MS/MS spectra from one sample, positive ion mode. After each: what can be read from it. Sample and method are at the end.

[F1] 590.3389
1) m/z 117.055 intensiteit 10000 "C5H9O3+"
2) m/z 87.044 intensiteit 5122 "C4H7O2+"
3) m/z 99.044 intensiteit 3794 "C5H7O2+"
4) m/z 131.070 intensiteit 2546 "C6H11O3+"
5) m/z 161.081 intensiteit 983 "C7H13O4+"
6) m/z 89.060 intensiteit 976 "C4H9O2+"
7) m/z 115.076 intensiteit 947 "C6H11O2+"
8) m/z 175.097 intensiteit 679 "C8H15O4+"
9) m/z 133.086 intensiteit 627
10) m/z 590.341 intensiteit 451 "C25H52NO14+ (precursor)"
What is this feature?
Ion C25H52NO14+, likely [M+NH4]+ of C25H48O14; structure open. tR 362 s.
Chance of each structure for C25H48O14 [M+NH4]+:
COC(=O)CCOCCOCCOCCOCCOCCOCCOCCOCCOCCOCCC(=O)O, p=26%
CC(=O)OCCOCCOCCOCCOCCOCCOCCOCCOCCOCCOCCC(=O)O, p=5%
COC(=O)CCOCCOCCOCCOCCOCCOCCOCCOCCOCCOCC(=O)OC, p=3%
none of these, p=66%

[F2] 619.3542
1) m/z 117.055 intensiteit 10000 "C5H9O3+"
2) m/z 89.060 intensiteit 6616 "C4H9O2+"
3) m/z 133.086 intensiteit 3459
4) m/z 87.044 intensiteit 1237 "C4H7O2+"
5) m/z 161.081 intensiteit 1053 "C7H13O4+"
6) m/z 177.112 intensiteit 546 "C8H17O4+"
Best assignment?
Ion formula C27H55O15+; adduct and structure open. Likely class: Carboxylic acids and derivatives. tR 315 s.

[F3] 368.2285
1) m/z 113.060 intensiteit 10000 "C6H9O2+"
2) m/z 131.070 intensiteit 4910 "C6H11O3+"
3) m/z 117.055 intensiteit 1976 "C5H9O3+"
4) m/z 101.060 intensiteit 1532 "C5H9O2+"
5) m/z 115.076 intensiteit 1021 "C6H11O2+"
6) m/z 145.086 intensiteit 680 "C7H13O3+"
7) m/z 89.060 intensiteit 500 "C4H9O2+"
8) m/z 368.233 intensiteit 449 "C16H34NO8+ (precursor)"
Annotation?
Ion C16H34NO8+, likely [M+NH4]+ of C16H30O8; structure open. tR 334 s.

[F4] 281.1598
1) m/z 117.055 intensiteit 10000 "C5H9O3+ (C7H16O4 lost)"
2) m/z 103.076 intensiteit 4189 "C5H11O2+ (C7H14O5 lost)"
3) m/z 89.060 intensiteit 1346 "C4H9O2+ (C8H16O5 lost)"
4) m/z 147.102 intensiteit 938 "C7H15O3+ (C5H10O4 lost)"
Which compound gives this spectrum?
Ion C12H25O7+, likely [M+H]+ of C12H24O7; structure open. tR 256 s.
Chance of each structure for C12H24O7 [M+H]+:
COCCOCCOCCOCCOCC(=O)OC, p=47%
COCCOCCOCCOCCOC(=O)COC, p=4%
none of these, p=49%

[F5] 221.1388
1) m/z 87.044 intensiteit 10000 "C4H7O2+ (C6H14O3 lost)"
2) m/z 105.055 intensiteit 4541 "C4H9O3+ (C6H12O2 lost)"
3) m/z 99.081 intensiteit 4504 "C6H11O+ (C4H10O4 lost)"
4) m/z 81.070 intensiteit 1649 "C6H9+ (C4H12O5 lost)"
5) m/z 173.118 intensiteit 1057 "C9H17O3+ (CH4O2 lost)"
6) m/z 117.055 intensiteit 887 "C5H9O3+ (C5H12O2 lost)"
7) m/z 221.138 intensiteit 508 "C10H21O5+ (precursor)"
Which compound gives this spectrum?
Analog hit: 2,2'-(Oxydimethanediyl)bis(2-ethylpropane-1,3-diol) | CCC(CO)(CO)COCC(CC)(CO)CO | [M+H]+ | delta -30.0470 | -C2H6. Formula C10H20O5, [M+H]+. Treat the relationship as a lead only. tR 252 s.

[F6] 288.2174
1) m/z 288.218 intensiteit 10000 "C15H30NO4+ (precursor)"
2) m/z 214.180 intensiteit 6484 "C12H24NO2+ (C3H6O2 lost)"
3) m/z 116.071 intensiteit 6387 "C5H10NO2+ (C10H20O2 lost)"
4) m/z 228.196 intensiteit 4534 "C13H26NO2+ (C2H4O2 lost)"
5) m/z 130.086 intensiteit 3354 "C6H12NO2+ (C9H18O2 lost)"
6) m/z 102.055 intensiteit 1401 "C4H8NO2+ (C11H22O2 lost)"
7) m/z 176.092 intensiteit 842 "C7H14NO4+ (C8H16 lost)"
8) m/z 84.045 intensiteit 662 "C4H6NO+"
9) m/z 85.029 intensiteit 641 "C4H5O2+"
Best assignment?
Ion formula C15H30NO4+; adduct and structure open. tR 364 s.

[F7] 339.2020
1) m/z 117.055 intensiteit 10000 "C5H9O3+"
2) m/z 89.060 intensiteit 3489 "C4H9O2+"
3) m/z 99.081 intensiteit 2991 "C6H11O+"
4) m/z 143.107 intensiteit 2764 "C8H15O2+ (C7H16O6 lost)"
5) m/z 81.070 intensiteit 1490 "C6H9+"
6) m/z 147.102 intensiteit 1012 "C7H15O3+ (C8H16O5 lost)"
7) m/z 87.044 intensiteit 1007 "C4H7O2+"
8) m/z 103.076 intensiteit 986 "C5H11O2+"
9) m/z 179.092 intensiteit 902 "C7H15O5+ (C8H16O3 lost)"
10) m/z 161.081 intensiteit 794 "C7H13O4+ (C8H18O4 lost)"
11) m/z 117.091 intensiteit 597 "C6H13O2+"
12) m/z 275.129 intensiteit 491
13) m/z 321.136 intensiteit 491
14) m/z 161.118 intensiteit 491 "C8H17O3+ (C7H14O5 lost)"
15) m/z 107.070 intensiteit 416 "C4H11O3+"
16) m/z 215.107 intensiteit 407
Best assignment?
Ion C15H31O8+, likely [M+H]+ of C15H30O8; structure open. Likely class: Carboxylic acids and derivatives. tR 304 s.

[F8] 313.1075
1) m/z 277.086 intensiteit 10000 "C18H13O3+ (2 H2O lost)"
2) m/z 295.097 intensiteit 9604 "C18H15O4+ (H2O lost)"
3) m/z 107.049 intensiteit 7754 "C7H7O+"
4) m/z 249.092 intensiteit 4524 "C17H13O2+ (CH2O2 + H2O lost)"
5) m/z 313.106 intensiteit 2578 "C18H17O5+ (precursor)"
6) m/z 231.081 intensiteit 2214 "C17H11O+ (CH6O4 lost)"
7) m/z 259.076 intensiteit 2065 "C18H11O2+ (3 H2O lost)"
8) m/z 221.096 intensiteit 1295 "C16H13O+ (C2H4O4 lost)"
9) m/z 145.065 intensiteit 1149 "C10H9O+ (C8H8O4 lost)"
10) m/z 267.101 intensiteit 967
11) m/z 173.060 intensiteit 952 "C11H9O2+ (C7H8O3 lost)"
12) m/z 147.044 intensiteit 623 "C9H7O2+ (C9H10O3 lost)"
13) m/z 295.154 intensiteit 603
14) m/z 95.049 intensiteit 577 "C6H7O+"
15) m/z 295.202 intensiteit 573
16) m/z 217.123 intensiteit 568
17) m/z 203.106 intensiteit 545
18) m/z 277.143 intensiteit 522
What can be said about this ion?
Ion formula C18H17O5+; adduct and structure open. tR 343 s.

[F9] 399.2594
1) m/z 133.086 intensiteit 10000
2) m/z 89.060 intensiteit 9058 "C4H9O2+"
3) m/z 99.081 intensiteit 4355 "C6H11O+"
4) m/z 143.107 intensiteit 2983 "C8H15O2+"
5) m/z 81.070 intensiteit 2324 "C6H9+"
6) m/z 87.044 intensiteit 2162 "C4H7O2+"
7) m/z 117.055 intensiteit 1506 "C5H9O3+"
8) m/z 151.097 intensiteit 1377 "C6H15O4+"
9) m/z 187.133 intensiteit 928 "C10H19O3+"
10) m/z 231.159 intensiteit 738
11) m/z 115.076 intensiteit 656 "C6H11O2+"
12) m/z 399.255 intensiteit 540 "C18H39O9+ (precursor)"
13) m/z 249.170 intensiteit 529 "C12H25O5+ (C6H14O4 lost)"
14) m/z 107.071 intensiteit 528 "C4H11O3+"
15) m/z 83.086 intensiteit 421 "C6H11+"
What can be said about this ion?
Ion C18H39O9+, likely [M+H]+ of C18H38O9; structure open. Likely class: Organooxygen compounds. tR 285 s.
Chance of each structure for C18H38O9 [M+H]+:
CCC(CO)(COCCOCCOCCO)COCCOCCOCCO (in silico), p=8%
CCC(COCCOCCO)(COCCOCCO)COCCOCCO, p=5%
none of these, p=87%

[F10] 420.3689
1) m/z 214.217 intensiteit 10000 "C13H28NO+"
2) m/z 196.206 intensiteit 1752 "C13H26N+"
3) m/z 123.117 intensiteit 1338 "C9H15+"
4) m/z 109.101 intensiteit 1102 "C8H13+"
5) m/z 179.180 intensiteit 1066 "C13H23+"
6) m/z 95.086 intensiteit 669 "C7H11+"
7) m/z 81.070 intensiteit 426 "C6H9+"
What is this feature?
Ion formula probably C23H50NO5+. tR 278 s.

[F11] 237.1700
1) m/z 103.076 intensiteit 10000 "C5H11O2+ (C6H14O3 lost)"
2) m/z 117.055 intensiteit 1631 "C5H9O3+ (C6H16O2 lost)"
3) m/z 161.118 intensiteit 408 "C8H17O3+ (C3H8O2 lost)"
Annotation?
Ion C11H25O5+, likely [M+H]+ of C11H24O5; structure open. Likely class: Organooxygen compounds. tR 247 s.
Chance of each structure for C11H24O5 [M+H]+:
CC(O)COC(C)COC(C)COCCO, p=10%
none of these, p=90%

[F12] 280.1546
1) m/z 248.128 intensiteit 10000 "C14H18NO3+ (CH4O lost)"
2) m/z 121.065 intensiteit 9927 "C8H9O+ (C7H13NO3 lost)"
3) m/z 117.055 intensiteit 9248 "C5H9O3+ (C10H13NO lost)"
4) m/z 220.133 intensiteit 5288 "C13H18NO2+ (C2H4O2 lost)"
5) m/z 87.044 intensiteit 2583 "C4H7O2+ (C11H15NO2 lost)"
6) m/z 191.070 intensiteit 1976 "C11H11O3+ (C4H11NO lost)"
7) m/z 280.156 intensiteit 1855 "C15H22NO4+ (precursor)"
8) m/z 100.076 intensiteit 1754 "C5H10NO+ (C10H12O3 lost)"
9) m/z 130.050 intensiteit 1107 "C5H8NO3+ (C10H14O lost)"
10) m/z 129.091 intensiteit 997 "C7H13O2+ (C8H9NO2 lost)"
11) m/z 138.091 intensiteit 959 "C8H12NO+ (C7H10O3 lost)"
12) m/z 111.044 intensiteit 659 "C6H7O2+ (C9H15NO2 lost)"
13) m/z 115.075 intensiteit 654 "C6H11O2+ (C9H11NO2 lost)"
14) m/z 262.110 intensiteit 648
15) m/z 91.054 intensiteit 624 "C7H7+ (C8H15NO4 lost)"
16) m/z 262.146 intensiteit 588
17) m/z 234.117 intensiteit 587
18) m/z 88.048 intensiteit 582
What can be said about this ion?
Ion formula C15H22NO4+; adduct and structure open. tR 326 s.

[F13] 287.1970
1) m/z 287.197 intensiteit 10000 "C14H27N2O4+ (precursor)"
2) m/z 269.186 intensiteit 2761 "C14H25N2O3+ (H2O lost)"
3) m/z 219.150 intensiteit 1213 "C13H19N2O+ (CH8O3 lost)"
4) m/z 193.122 intensiteit 1005 "C12H17O2+ (C2H10N2O2 lost)"
5) m/z 251.176 intensiteit 884 "C14H23N2O2+ (2 H2O lost)"
6) m/z 210.149 intensiteit 523 "C12H20NO2+ (C2H7NO2 lost)"
7) m/z 182.154 intensiteit 368 "C11H20NO+ (C3H7NO3 lost)"
8) m/z 214.180 intensiteit 288 "C12H24NO2+ (C2H3NO2 lost)"
9) m/z 175.112 intensiteit 283 "C12H15O+ (C2H12N2O3 lost)"
10) m/z 192.138 intensiteit 242 "C12H18NO+ (C2H9NO3 lost)"
11) m/z 125.096 intensiteit 224 "C8H13O+ (C6H14N2O3 lost)"
12) m/z 242.175 intensiteit 223 "C13H24NO3+ (CH3NO lost)"
13) m/z 208.134 intensiteit 214 "C12H18NO2+ (C2H9NO2 lost)"
14) m/z 81.045 intensiteit 211 "C4H5N2+"
15) m/z 147.117 intensiteit 200 "C11H15+ (C3H12N2O4 lost)"
16) m/z 198.149 intensiteit 197 "C11H20NO2+ (C3H7NO2 lost)"
17) m/z 225.161 intensiteit 190
18) m/z 81.034 intensiteit 189 "C5H5O+"
Which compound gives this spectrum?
Ion formula probably C14H27N2O4+. tR 300 s.

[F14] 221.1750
1) m/z 103.039 intensiteit 10000 "C4H7O3+ (C7H18O lost)"
2) m/z 103.075 intensiteit 8628 "C5H11O2+ (C6H14O2 lost)"
3) m/z 87.044 intensiteit 4219 "C4H7O2+ (C7H18O2 lost)"
4) m/z 87.081 intensiteit 2622 "C5H11O+ (C6H14O3 lost)"
5) m/z 145.122 intensiteit 2125 "C8H17O2+ (C3H8O2 lost)"
6) m/z 89.060 intensiteit 1794 "C4H9O2+ (C7H16O2 lost)"
7) m/z 107.070 intensiteit 1438 "C4H11O3+ (C7H14O lost)"
8) m/z 119.070 intensiteit 1168 "C5H11O3+ (C6H14O lost)"
9) m/z 101.096 intensiteit 937 "C6H13O+ (C5H12O3 lost)"
10) m/z 83.086 intensiteit 528 "C6H11+ (C5H14O4 lost)"
11) m/z 85.065 intensiteit 443 "C5H9O+ (C6H16O3 lost)"
What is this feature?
Ion C11H25O4+, likely [M+H]+ of C11H24O4; structure open. tR 331 s.

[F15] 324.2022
1) m/z 113.060 intensiteit 10000 "C6H9O2+"
2) m/z 115.076 intensiteit 1111 "C6H11O2+"
3) m/z 131.071 intensiteit 1053 "C6H11O3+ (C8H19NO4 lost)"
Identity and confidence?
Ion C14H30NO7+, likely [M+NH4]+ of C14H26O7; structure open. tR 319 s.

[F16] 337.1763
1) m/z 164.071 intensiteit 10000 "C9H10NO2+ (C8H15NO3 lost)"
2) m/z 154.087 intensiteit 7378 "C8H12NO2+ (C9H13NO3 lost)"
3) m/z 136.076 intensiteit 4976 "C8H10NO+"
4) m/z 196.097 intensiteit 3928 "C10H14NO3+ (C7H11NO2 lost)"
5) m/z 337.177 intensiteit 1456 "C17H25N2O5+ (precursor)"
6) m/z 152.071 intensiteit 1127 "C8H10NO2+ (C9H15NO3 lost)"
7) m/z 184.097 intensiteit 776 "C9H14NO3+ (C8H11NO2 lost)"
8) m/z 142.087 intensiteit 764 "C7H12NO2+ (C10H13NO3 lost)"
9) m/z 305.150 intensiteit 552 "C16H21N2O4+ (CH4O lost)"
10) m/z 124.076 intensiteit 407 "C7H10NO+"
Annotation?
Ion formula C17H25N2O5+; adduct and structure open. tR 262 s.

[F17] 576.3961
1) m/z 117.055 intensiteit 10000 "C5H9O3+"
2) m/z 89.060 intensiteit 2634 "C4H9O2+"
3) m/z 133.086 intensiteit 1742
4) m/z 161.081 intensiteit 1030 "C7H13O4+"
5) m/z 103.075 intensiteit 512 "C5H11O2+"
6) m/z 147.102 intensiteit 449 "C7H15O3+"
7) m/z 87.044 intensiteit 409 "C4H7O2+"
Which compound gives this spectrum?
Ion C26H58NO12+, likely [M+NH4]+ of C26H54O12; structure open. tR 348 s.
Chance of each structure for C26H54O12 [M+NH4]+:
COCCOCCOCCOCCOCCOCCOCCOCCOCCOCCOCCOC(C)C, p=16%
CCCCOCCOCCOCCOCCOCCOCCOCCOCCOCCOCCOCCO, p=8%
none of these, p=76%

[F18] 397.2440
1) m/z 117.055 intensiteit 10000 "C5H9O3+"
2) m/z 87.044 intensiteit 5264 "C4H7O2+"
3) m/z 89.060 intensiteit 4446 "C4H9O2+"
4) m/z 131.070 intensiteit 4270 "C6H11O3+"
5) m/z 103.076 intensiteit 3538 "C5H11O2+"
6) m/z 99.081 intensiteit 3411 "C6H11O+"
7) m/z 99.044 intensiteit 1881 "C5H7O2+"
8) m/z 109.065 intensiteit 1432 "C7H9O+"
9) m/z 117.091 intensiteit 1299 "C6H13O2+"
10) m/z 81.070 intensiteit 1252 "C6H9+"
11) m/z 101.060 intensiteit 1198 "C5H9O2+"
12) m/z 187.133 intensiteit 1030 "C10H19O3+"
13) m/z 115.076 intensiteit 1025 "C6H11O2+"
14) m/z 147.102 intensiteit 995 "C7H15O3+"
15) m/z 161.081 intensiteit 945 "C7H13O4+"
16) m/z 119.086 intensiteit 913 "C9H11+"
17) m/z 107.086 intensiteit 881 "C8H11+"
18) m/z 145.102 intensiteit 831 "C11H13+"
What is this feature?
Ion formula C18H37O9+; adduct and structure open. Another ion of the same compound would help confirm this. tR 342 s.

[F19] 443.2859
1) m/z 89.060 intensiteit 10000 "C4H9O2+"
2) m/z 133.086 intensiteit 6641
3) m/z 99.081 intensiteit 4067 "C6H11O+"
4) m/z 143.107 intensiteit 2012 "C8H15O2+"
5) m/z 81.070 intensiteit 1971 "C6H9+"
6) m/z 87.044 intensiteit 1783 "C4H7O2+"
7) m/z 187.133 intensiteit 1359 "C10H19O3+"
8) m/z 177.113 intensiteit 1327 "C8H17O4+"
9) m/z 195.123 intensiteit 837 "C8H19O5+"
10) m/z 117.055 intensiteit 662 "C5H9O3+"
11) m/z 107.070 intensiteit 573 "C4H11O3+"
12) m/z 151.097 intensiteit 556 "C6H15O4+"
13) m/z 231.160 intensiteit 445 "C12H23O4+"
14) m/z 443.284 intensiteit 402 "C20H43O10+ (precursor)"
What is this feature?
Ion C20H43O10+, likely [M+H]+ of C20H42O10; structure open. Likely class: Organooxygen compounds. tR 296 s.
Chance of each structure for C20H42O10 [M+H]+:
CCC(CO)(COCCOCCOCCO)COCCOCCOCCOCCO (in silico), p=8%
CCC(COCCOCCO)(COCCOCCO)COCCOCCOCCO, p=7%
CCC(O)COCCOCCOCCOCCOCCOCCOCCOCCO, p=4%
OCCOCCOCCOCCOCCCCC(O)COCCOCCOCCO (in silico), p=3%
none of these, p=78%

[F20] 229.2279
1) m/z 184.170 intensiteit 10000 "C11H22NO+ (C2H7N lost)"
2) m/z 229.228 intensiteit 3977 "C13H29N2O+ (precursor)"
3) m/z 197.129 intensiteit 1616
4) m/z 127.112 intensiteit 540 "C8H15O+ (C5H14N2 lost)"
Which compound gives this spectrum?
Ion C13H29N2O+, likely [M+H]+ of C13H28N2O; structure open. tR 341 s.
Chance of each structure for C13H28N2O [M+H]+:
N-[3-(dimethylamino)propyl]octanamide, CCCCCCCC(=O)NCCCN(C)C, p=50%
none of these, p=50%

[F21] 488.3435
1) m/z 89.060 intensiteit 10000 "C4H9O2+"
2) m/z 133.086 intensiteit 9595
3) m/z 117.055 intensiteit 5073 "C5H9O3+"
4) m/z 177.112 intensiteit 1268 "C8H17O4+"
5) m/z 87.044 intensiteit 1052 "C4H7O2+"
6) m/z 103.076 intensiteit 828 "C5H11O2+"
7) m/z 117.091 intensiteit 757 "C6H13O2+"
8) m/z 331.129 intensiteit 667
9) m/z 131.070 intensiteit 580 "C6H11O3+"
10) m/z 239.150 intensiteit 573 "C10H23O6+"
11) m/z 147.102 intensiteit 538 "C7H15O3+"
12) m/z 161.081 intensiteit 496 "C7H13O4+"
13) m/z 221.139 intensiteit 491 "C10H21O5+"
What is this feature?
Ion C22H50NO10+, likely [M+NH4]+ of C22H46O10; structure open. tR 338 s.
Chance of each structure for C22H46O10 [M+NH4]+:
CCCCC(O)COCCOCCOCCOCCOCCOCCOCCOCCO, p=17%
CC(C)CC(O)COCCOCCOCCOCCOCCOCCOCCOCCO, p=4%
CCC(C)C(O)COCCOCCOCCOCCOCCOCCOCCOCCO, p=4%
CCCCOCCOCCOCCOCCOCCOCCOCCOCCOCCO, p=4%
none of these, p=71%

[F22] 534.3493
1) m/z 103.076 intensiteit 10000 "C5H11O2+"
2) m/z 182.191 intensiteit 9858 "C12H24N+"
3) m/z 89.060 intensiteit 9365 "C4H9O2+"
4) m/z 133.086 intensiteit 6494
5) m/z 147.102 intensiteit 3633 "C7H15O3+"
6) m/z 177.113 intensiteit 1685 "C8H17O4+"
7) m/z 87.044 intensiteit 976 "C4H7O2+"
8) m/z 517.324 intensiteit 862 "C23H49O12+ (NH3 lost)"
9) m/z 183.193 intensiteit 440
10) m/z 100.112 intensiteit 420
Which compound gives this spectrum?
Ion formula C23H52NO12+; adduct and structure open. Likely class: Organooxygen compounds. tR 289 s.

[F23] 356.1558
1) m/z 117.055 intensiteit 10000 "C5H9O3+"
2) m/z 311.207 intensiteit 7461
3) m/z 89.060 intensiteit 5640 "C4H9O2+"
4) m/z 99.081 intensiteit 4763 "C6H11O+"
5) m/z 133.086 intensiteit 4666
6) m/z 103.076 intensiteit 2620 "C5H11O2+"
7) m/z 143.107 intensiteit 2603 "C8H15O2+"
8) m/z 147.102 intensiteit 2551 "C7H15O3+"
9) m/z 87.044 intensiteit 2024 "C4H7O2+"
10) m/z 187.133 intensiteit 1755 "C10H19O3+ (C3H7NO7 lost)"
11) m/z 101.060 intensiteit 1647 "C5H9O2+"
12) m/z 81.070 intensiteit 1581 "C6H9+"
13) m/z 129.055 intensiteit 1460 "C6H9O3+"
14) m/z 103.039 intensiteit 1392 "C4H7O3+"
15) m/z 151.097 intensiteit 1211 "C6H15O4+"
16) m/z 293.196 intensiteit 1117
17) m/z 107.070 intensiteit 762 "C4H11O3+"
18) m/z 113.060 intensiteit 731 "C6H9O2+"
Annotation?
Ion C13H26NO10+, likely [M+NH4]+ of C13H22O10; structure open. tR 248 s.

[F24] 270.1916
1) m/z 103.076 intensiteit 10000 "C5H11O2+ (C6H17NO4 lost)"
2) m/z 147.102 intensiteit 4617 "C7H15O3+ (C4H13NO3 lost)"
3) m/z 87.044 intensiteit 1483 "C4H7O2+ (C7H21NO4 lost)"
4) m/z 206.139 intensiteit 1270 "C9H20NO4+ (C2H8O2 lost)"
5) m/z 86.060 intensiteit 1102
6) m/z 207.123 intensiteit 568 "C9H19O5+ (C2H9NO lost)"
Best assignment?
Ion C11H28NO6+, likely [M+NH4]+ of C11H24O6; structure open. Likely class: Organooxygen compounds. tR 251 s.
Chance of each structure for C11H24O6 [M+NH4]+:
1,1-dimethoxy-2-[2-[2-(2-methoxyethoxy)ethoxy]ethoxy]ethane, COCCOCCOCCOCC(OC)OC, p=33%
2,5,8,11,14-Pentaoxahexadecan-16-ol, COCCOCCOCCOCCOCCO, p=31%
none of these, p=36%

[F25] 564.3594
1) m/z 143.070 intensiteit 10000 "C7H11O3+"
2) m/z 89.060 intensiteit 9136 "C4H9O2+"
3) m/z 99.044 intensiteit 5068 "C5H7O2+"
4) m/z 133.086 intensiteit 4473
5) m/z 87.044 intensiteit 4253 "C4H7O2+"
6) m/z 451.255 intensiteit 3118 "C21H39O10+ (C3H15NO3 lost)"
7) m/z 125.060 intensiteit 2622 "C7H9O2+"
8) m/z 103.076 intensiteit 1959 "C5H11O2+"
9) m/z 564.367 intensiteit 1901 "C24H54NO13+ (precursor)"
10) m/z 101.060 intensiteit 1711 "C5H9O2+"
11) m/z 113.060 intensiteit 1687 "C6H9O2+"
12) m/z 131.070 intensiteit 1238 "C6H11O3+"
13) m/z 155.071 intensiteit 924 "C8H11O3+"
14) m/z 95.049 intensiteit 923 "C6H7O+"
15) m/z 275.150 intensiteit 859 "C13H23O6+"
16) m/z 177.113 intensiteit 768 "C8H17O4+"
17) m/z 137.060 intensiteit 758 "C8H9O2+"
18) m/z 436.255 intensiteit 755
What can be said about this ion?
Ion C24H54NO13+, likely [M+NH4]+ of C24H50O13; structure open. tR 352 s.
Chance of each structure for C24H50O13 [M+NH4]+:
dodecaethylene glycol, OCCOCCOCCOCCOCCOCCOCCOCCOCCOCCOCCOCCO, p=20%
none of these, p=80%

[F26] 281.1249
1) m/z 221.103 intensiteit 10000 "C10H13N4O2+ (C2H4O2 lost)"
2) m/z 249.099 intensiteit 6562 "C11H13N4O3+ (CH4O lost)"
3) m/z 181.072 intensiteit 4409 "C7H9N4O2+ (C5H8O2 lost)"
4) m/z 281.123 intensiteit 2932 "C12H17N4O4+ (precursor)"
5) m/z 193.072 intensiteit 2418 "C8H9N4O2+ (C4H8O2 lost)"
6) m/z 211.083 intensiteit 1868 "C8H11N4O3+ (C4H6O lost)"
7) m/z 217.123 intensiteit 1270
8) m/z 263.130 intensiteit 999
9) m/z 203.107 intensiteit 893
10) m/z 175.112 intensiteit 880
11) m/z 235.132 intensiteit 818
12) m/z 245.117 intensiteit 806
13) m/z 138.066 intensiteit 772 "C6H8N3O+ (C6H9NO3 lost)"
14) m/z 101.060 intensiteit 771 "C5H9O2+ (C7H8N4O2 lost)"
15) m/z 161.096 intensiteit 676
16) m/z 189.091 intensiteit 664
17) m/z 189.128 intensiteit 623
18) m/z 133.101 intensiteit 580
Identity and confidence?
Ion C12H17N4O4+, likely [M+H]+ of C12H16N4O4; structure open. Likely class: Imidazopyrimidines. tR 284 s.
Chance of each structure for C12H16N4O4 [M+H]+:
methyl 4-(3,7-dimethyl-2,6-dioxopurin-1-yl)butanoate, COC(=O)CCCn1c(=O)c2c(ncn2C)n(C)c1=O (in silico), p=22%
none of these, p=78%

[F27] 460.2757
1) m/z 99.044 intensiteit 10000 "C5H7O2+"
2) m/z 117.055 intensiteit 2491 "C5H9O3+"
3) m/z 89.060 intensiteit 1525 "C4H9O2+"
4) m/z 133.086 intensiteit 964
5) m/z 161.081 intensiteit 779 "C7H13O4+"
6) m/z 103.039 intensiteit 470 "C4H7O3+"
7) m/z 87.044 intensiteit 413 "C4H7O2+"
Annotation?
Ion C19H42NO11+, likely [M+NH4]+ of C19H38O11; structure open. tR 251 s.
Chance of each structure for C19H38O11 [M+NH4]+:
O=C(O)CCOCCOCCOCCOCCOCCOCCOCCOCCO, p=20%
O=C(CCOCCOCCOCCOCCO)OCCOCCOCCOCCO (in silico), p=15%
none of these, p=65%

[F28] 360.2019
1) m/z 146.081 intensiteit 10000 "C6H12NO3+"
2) m/z 360.204 intensiteit 3455 "C17H30NO7+ (precursor)"
3) m/z 300.181 intensiteit 3340 "C15H26NO5+ (C2H4O2 lost)"
4) m/z 86.060 intensiteit 1388 "C4H8NO+"
5) m/z 142.087 intensiteit 784 "C7H12NO2+"
6) m/z 203.128 intensiteit 580 "C10H19O4+ (C7H11NO3 lost)"
7) m/z 160.097 intensiteit 494 "C7H14NO3+"
8) m/z 121.101 intensiteit 444 "C9H13+"
9) m/z 139.112 intensiteit 401 "C9H15O+"
What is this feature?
Ion formula C17H30NO7+; adduct and structure open. tR 328 s.

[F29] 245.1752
1) m/z 163.148 intensiteit 10000 "C12H19+ (CH6O4 lost)"
2) m/z 209.154 intensiteit 6211 "C13H21O2+ (2 H2O lost)"
3) m/z 107.086 intensiteit 3948 "C8H11+ (C5H14O4 lost)"
4) m/z 227.165 intensiteit 2668 "C13H23O3+ (H2O lost)"
5) m/z 191.143 intensiteit 2664 "C13H19O+ (3 H2O lost)"
6) m/z 121.101 intensiteit 1885 "C9H13+ (C4H12O4 lost)"
7) m/z 153.091 intensiteit 1719
8) m/z 109.101 intensiteit 1232 "C8H13+ (C5H12O4 lost)"
9) m/z 93.070 intensiteit 1057 "C7H9+ (C6H16O4 lost)"
10) m/z 245.175 intensiteit 1010 "C13H25O4+ (precursor)"
11) m/z 139.076 intensiteit 1005
12) m/z 83.086 intensiteit 937 "C6H11+ (C7H14O4 lost)"
13) m/z 95.086 intensiteit 880 "C7H11+ (C6H14O4 lost)"
14) m/z 135.117 intensiteit 814 "C10H15+ (C3H10O4 lost)"
15) m/z 173.133 intensiteit 671
16) m/z 81.070 intensiteit 657 "C6H9+ (C7H16O4 lost)"
17) m/z 125.060 intensiteit 654 "C7H9O2+ (C6H16O2 lost)"
18) m/z 158.097 intensiteit 413
Best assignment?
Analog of 3-hydroxylauric acid (CCCCCCCCCC(O)CC(=O)O); mass difference +27.9949, +CO. Ion C13H25O4+, neutral C13H24O4. The formula is firmer than the structure. tR 291 s.

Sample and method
Source given for the study: environmental samples
Instrument: Q Exactive
Preparation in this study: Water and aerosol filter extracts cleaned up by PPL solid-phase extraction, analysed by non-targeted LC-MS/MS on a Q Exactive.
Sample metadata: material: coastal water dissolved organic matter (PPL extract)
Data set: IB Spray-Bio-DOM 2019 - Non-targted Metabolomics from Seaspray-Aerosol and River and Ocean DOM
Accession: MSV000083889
